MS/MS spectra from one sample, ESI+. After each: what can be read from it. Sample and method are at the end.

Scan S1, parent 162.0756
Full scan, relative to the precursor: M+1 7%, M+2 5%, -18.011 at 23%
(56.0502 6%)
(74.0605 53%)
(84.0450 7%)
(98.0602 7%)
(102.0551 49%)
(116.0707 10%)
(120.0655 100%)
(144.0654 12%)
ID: Likely formula C6H11NO4 ([M+H]+, ion C6H12NO4+). (p = 0.99). RT = 3.9 min Energy setting: 35.
Ranked candidates for C6H11NO4 [M+H]+: N-acetyl-threonine, CC(=O)NC(C(=O)O)C(C)O (0.35) | not listed (0.65)
Fragment ions: 56.0502 C3H6N+ | 74.0605 C3H8NO+ loss of C3H4O3 | 84.0450 C4H6NO+ loss of C2H6O3 | 98.0602 C5H8NO+ loss of CH2O2 + H2O | 102.0551 C4H8NO2+ loss of C2H4O2 | 116.0707 C5H10NO2+ loss of CH2O2 | 120.0655 C4H10NO3+ loss of C2H2O | 144.0654 C6H10NO3+ loss of H2O

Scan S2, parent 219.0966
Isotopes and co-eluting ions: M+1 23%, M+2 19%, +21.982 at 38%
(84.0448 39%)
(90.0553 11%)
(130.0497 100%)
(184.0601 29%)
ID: Likely formula C8H14N2O5 ([M+H]+, ion C8H15N2O5+). (p = 0.98). RT = 4.8 min Energy setting: 35.
Ranked candidates for C8H14N2O5 [M+H]+: N-lactoylglutamine, CC(O)C(=O)NC(CCC(N)=O)C(=O)O (0.49) | not listed (0.51)
Fragment ions: 84.0448 C4H6NO+ | 90.0553 C3H8NO2+ | 130.0497 C5H8NO3+ loss of C3H7NO2 | 184.0601 C8H10NO4+ loss of H2O + NH3

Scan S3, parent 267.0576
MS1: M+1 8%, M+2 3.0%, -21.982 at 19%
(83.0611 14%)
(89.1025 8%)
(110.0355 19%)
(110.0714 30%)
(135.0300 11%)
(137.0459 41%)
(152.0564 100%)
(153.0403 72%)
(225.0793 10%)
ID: [M+Na]+ of C9H12N2O6: Pseudouridine, O=c1[nH]cc(C2OC(CO)C(O)C2O)c(=O)[nH]1, or an isomer much like it. Another ion of the same compound would help confirm this. (p = 0.91). RT = 5.6 min Energy setting: 70.
Fragment ions: 83.0611 C4H7N2+ | 110.0355 C6H6O2+•

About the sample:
Species: Mus musculus
Acquired on: Thermo Q Exactive Orbitrap
Study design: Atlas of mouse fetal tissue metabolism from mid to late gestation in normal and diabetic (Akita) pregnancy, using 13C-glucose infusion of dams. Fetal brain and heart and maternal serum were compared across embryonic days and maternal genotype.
This injection: genotype: wild type dam; time: embryonic day 15; material: fetal brain; treatment: 13C-glucose infusion of dam for 3 hours; health: normal pregnancy (euglycemic)
Project: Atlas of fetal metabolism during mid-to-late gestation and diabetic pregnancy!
